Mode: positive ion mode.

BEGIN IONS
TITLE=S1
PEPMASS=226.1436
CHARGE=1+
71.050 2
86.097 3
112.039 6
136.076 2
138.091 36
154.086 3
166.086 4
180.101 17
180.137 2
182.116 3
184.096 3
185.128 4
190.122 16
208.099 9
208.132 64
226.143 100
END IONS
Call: Likely formula C12H19NO3 ([M+H]+, ion C12H20NO3+). Retention 18.0 min.
Peaks: 226.143 = precursor | 208.132 = C12H18NO2+ (loss of H2O) | 190.122 = C12H16NO+ (loss of 2 H2O) | 184.096 = C9H14NO3+ (loss of C3H6) | 180.101 = C10H14NO2+ (loss of C2H6O) | 166.086 = C9H12NO2+ (loss of C3H8O) | 154.086 = C8H12NO2+ (loss of C4H8O) | 138.091 = C8H12NO+ (loss of C4H8O2) | 112.039 = C5H6NO2+ | 86.097 = C5H12N+

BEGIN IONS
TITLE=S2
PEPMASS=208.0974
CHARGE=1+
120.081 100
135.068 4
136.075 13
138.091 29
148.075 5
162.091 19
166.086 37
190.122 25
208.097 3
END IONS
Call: The ion is C11H14NO3+. Class: Carboxylic acids and derivatives. Retention 18.0 min.
Peaks: 208.097 = precursor | 166.086 = C9H12NO2+ (loss of C2H2O) | 162.091 = C10H12NO+ (loss of CH2O2) | 148.075 = C9H10NO+ (loss of C2H4O2) | 138.091 = C8H12NO+ (loss of C3H2O2) | 136.075 = C8H10NO+ (loss of C3H4O2) | 120.081 = C8H10N+ (loss of C3H4O3)

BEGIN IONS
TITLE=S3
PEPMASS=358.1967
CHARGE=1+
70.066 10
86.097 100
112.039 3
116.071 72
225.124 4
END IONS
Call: Likely formula C16H27N3O6 ([M+H]+, ion C16H28N3O6+). Class: Carboxylic acids and derivatives. Retention 18.0 min.
Candidates for C16H27N3O6 [M+H]+, with the chance of each: CCC(C)C(NC(=O)C(CO)NC(C)=O)C(=O)N1CCCC1C(=O)O (in silico): 0.12 | not listed: 0.88
Peaks: 116.071 = C5H10NO2+ | 86.097 = C5H12N+ | 70.066 = C4H8N+

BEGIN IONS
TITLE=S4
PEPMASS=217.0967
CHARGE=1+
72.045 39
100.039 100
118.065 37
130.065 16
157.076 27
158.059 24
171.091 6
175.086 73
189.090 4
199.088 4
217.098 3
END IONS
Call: The ion is C12H13N2O2+. Retention 18.0 min.
Peaks: 217.098 = precursor | 175.086 = C10H11N2O+ (loss of C2H2O) | 171.091 = C11H11N2+ (loss of CH2O2) | 158.059 = C10H8NO+ (loss of C2H5NO) | 157.076 = C10H9N2+ (loss of C2H4O2) | 130.065 = C9H8N+ (loss of C3H5NO2) | 118.065 = C8H8N+ (loss of C4H5NO2) | 100.039 = C4H6NO2+ | 72.045 = C3H6NO+

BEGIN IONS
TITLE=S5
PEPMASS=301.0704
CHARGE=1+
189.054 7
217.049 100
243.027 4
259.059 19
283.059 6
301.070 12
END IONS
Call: The ion is C16H13O6+. Retention 18.0 min.
Peaks: 301.070 = precursor | 283.059 = C16H11O5+ (loss of H2O) | 259.059 = C14H11O5+ (loss of C2H2O) | 217.049 = C12H9O4+ (loss of C4H4O2) | 189.054 = C11H9O3+

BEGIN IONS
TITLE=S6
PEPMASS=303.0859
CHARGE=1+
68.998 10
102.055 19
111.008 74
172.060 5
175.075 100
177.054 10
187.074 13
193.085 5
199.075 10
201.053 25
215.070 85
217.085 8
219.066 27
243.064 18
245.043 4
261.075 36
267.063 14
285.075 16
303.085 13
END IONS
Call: Likely formula C16H14O6 ([M+H]+, ion C16H15O6+). Retention 18.0 min.
Candidates for C16H14O6 [M+H]+, with the chance of each: CC1(O)CC(=O)c2c(Cc3cc(O)cc(=O)o3)cccc2O1: 0.26 | Mutactin, Cc1cc(O)c2c(c1-c1cc(=O)cc(O)o1)CC(O)CC2=O: 0.11 | CC1(O)CC(=O)c2c(O)cccc2C1c1cc(O)cc(=O)o1: 0.11 | not listed: 0.52
Peaks: 303.085 = precursor | 285.075 = C16H13O5+ (loss of H2O) | 267.063 = C16H11O4+ (loss of 2 H2O) | 261.075 = C14H13O5+ (loss of C2H2O) | 243.064 = C14H11O4+ (loss of C2H4O2) | 219.066 = C12H11O4+ (loss of C4H4O2) | 217.085 = C13H13O3+ (loss of C3H2O3) | 215.070 = C13H11O3+ (loss of C3H4O3) | 201.053 = C12H9O3+ | 199.075 = C13H11O2+ | 187.074 = C12H11O2+ | 177.054 = C10H9O3+ | 175.075 = C11H11O2+ | 111.008 = C5H3O3+ | 68.998 = C3HO2+

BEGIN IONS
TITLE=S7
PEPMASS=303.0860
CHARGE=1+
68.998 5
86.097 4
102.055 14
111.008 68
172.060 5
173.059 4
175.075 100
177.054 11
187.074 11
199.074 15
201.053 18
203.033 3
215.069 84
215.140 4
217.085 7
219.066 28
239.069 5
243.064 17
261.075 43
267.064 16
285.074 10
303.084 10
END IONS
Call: Likely formula C16H14O6 ([M+H]+, ion C16H15O6+). Retention 18.0 min.
Candidates for C16H14O6 [M+H]+, with the chance of each: CC1(O)CC(=O)c2c(Cc3cc(O)cc(=O)o3)cccc2O1: 0.26 | Mutactin, Cc1cc(O)c2c(c1-c1cc(=O)cc(O)o1)CC(O)CC2=O: 0.11 | CC1(O)CC(=O)c2c(O)cccc2C1c1cc(O)cc(=O)o1: 0.11 | not listed: 0.52
Peaks: 303.084 = precursor | 285.074 = C16H13O5+ (loss of H2O) | 267.064 = C16H11O4+ (loss of 2 H2O) | 261.075 = C14H13O5+ (loss of C2H2O) | 243.064 = C14H11O4+ (loss of C2H4O2) | 239.069 = C15H11O3+ (loss of CH2O2 + H2O) | 219.066 = C12H11O4+ (loss of C4H4O2) | 217.085 = C13H13O3+ (loss of C3H2O3) | 215.069 = C13H11O3+ (loss of C3H4O3) | 201.053 = C12H9O3+ | 199.074 = C13H11O2+ | 187.074 = C12H11O2+ | 177.054 = C10H9O3+ | 175.075 = C11H11O2+ | 111.008 = C5H3O3+ | 68.998 = C3HO2+

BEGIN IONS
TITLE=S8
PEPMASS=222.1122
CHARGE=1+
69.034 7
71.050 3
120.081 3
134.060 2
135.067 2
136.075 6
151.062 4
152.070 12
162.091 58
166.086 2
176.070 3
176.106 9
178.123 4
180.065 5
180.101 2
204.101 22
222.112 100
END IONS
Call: Likely formula C12H15NO3 ([M+H]+, ion C12H16NO3+). Retention 18.0 min.
Peaks: 222.112 = precursor | 204.101 = C12H14NO2+ (loss of H2O) | 180.065 = C9H10NO3+ (loss of C3H6) | 178.123 = C11H16NO+ (loss of CO2) | 176.106 = C11H14NO+ (loss of CH2O2) | 176.070 = C10H10NO2+ (loss of C2H6O) | 162.091 = C10H12NO+ (loss of C2H4O2) | 152.070 = C8H10NO2+ (loss of C4H6O) | 136.075 = C8H10NO+ (loss of C4H6O2) | 120.081 = C8H10N+ | 71.050 = C4H7O+ | 69.034 = C4H5O+

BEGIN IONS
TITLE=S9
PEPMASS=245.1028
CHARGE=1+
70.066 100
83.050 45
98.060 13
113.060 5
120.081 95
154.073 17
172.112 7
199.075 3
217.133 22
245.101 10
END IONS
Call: Formula C12H12N4O2 ([M+H]+), rings plus double bonds: 9. No structure assigned. Retention 18.0 min.
Peaks: 245.101 = precursor | 154.073 = C7H10N2O2+• | 120.081 = C8H10N+ | 113.060 = C6H9O2+ | 98.060 = C5H8NO+ | 83.050 = C5H7O+ | 70.066 = C4H8N+

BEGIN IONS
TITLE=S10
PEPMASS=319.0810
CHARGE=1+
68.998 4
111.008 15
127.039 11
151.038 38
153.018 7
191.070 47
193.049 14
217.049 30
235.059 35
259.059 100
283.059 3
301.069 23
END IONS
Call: [M+H]+ of Octoketide 4b (C16H14O7); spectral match. Cc1cc(O)cc2c1C(=O)CC(O)(Cc1cc(=O)cc(O)o1)O2. Retention 18.0 min.
Peaks: 301.069 = C16H13O6+ (loss of H2O) | 259.059 = C14H11O5+ (loss of C2H4O2) | 217.049 = C12H9O4+ | 193.049 = C10H9O4+ (piece *C1(O)CC(=O)c2c(C)cc(O)cc2O1) | 191.070 = C11H11O3+ | 153.018 = C7H5O4+ | 151.038 = C8H7O3+ | 127.039 = C6H7O3+ (piece *Cc1cc(=O)cc(O)o1) | 111.008 = C5H3O3+ (piece *c1cc(=O)cc(O)o1) | 68.998 = C3HO2+

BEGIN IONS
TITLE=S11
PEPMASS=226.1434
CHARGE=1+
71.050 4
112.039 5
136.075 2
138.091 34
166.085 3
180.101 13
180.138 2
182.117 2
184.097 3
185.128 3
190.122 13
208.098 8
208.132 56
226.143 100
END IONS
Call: Likely formula C12H19NO3 ([M+H]+, ion C12H20NO3+). Retention 18.0 min.
Peaks: 226.143 = precursor | 208.132 = C12H18NO2+ (loss of H2O) | 190.122 = C12H16NO+ (loss of 2 H2O) | 184.097 = C9H14NO3+ (loss of C3H6) | 182.117 = C10H16NO2+ (loss of C2H4O) | 180.101 = C10H14NO2+ (loss of C2H6O) | 166.085 = C9H12NO2+ (loss of C3H8O) | 138.091 = C8H12NO+ (loss of C4H8O2) | 136.075 = C8H10NO+ (loss of C4H10O2) | 112.039 = C5H6NO2+ | 71.050 = C4H7O+

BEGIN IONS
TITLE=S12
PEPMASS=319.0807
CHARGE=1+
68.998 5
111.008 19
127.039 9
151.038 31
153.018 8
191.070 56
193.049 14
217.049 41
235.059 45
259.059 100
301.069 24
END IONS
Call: C16H14O7, seen as [M+H]+. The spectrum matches Octoketide 4b, Cc1cc(O)cc2c1C(=O)CC(O)(Cc1cc(=O)cc(O)o1)O2 (MSI level 2). Retention 18.0 min.
Peaks: 301.069 = C16H13O6+ (loss of H2O) | 259.059 = C14H11O5+ (loss of C2H4O2) | 217.049 = C12H9O4+ | 193.049 = C10H9O4+ (piece *C1(O)CC(=O)c2c(C)cc(O)cc2O1) | 191.070 = C11H11O3+ | 153.018 = C7H5O4+ | 151.038 = C8H7O3+ | 127.039 = C6H7O3+ (piece *Cc1cc(=O)cc(O)o1) | 111.008 = C5H3O3+ (piece *c1cc(=O)cc(O)o1)

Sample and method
Organism or sample type: Streptomyces coelicolor
Instrument: Diones UltiMate 3000
Preparation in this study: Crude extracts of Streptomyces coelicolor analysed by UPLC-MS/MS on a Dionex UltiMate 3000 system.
Data set: Streptomyces data August 2019
Accession: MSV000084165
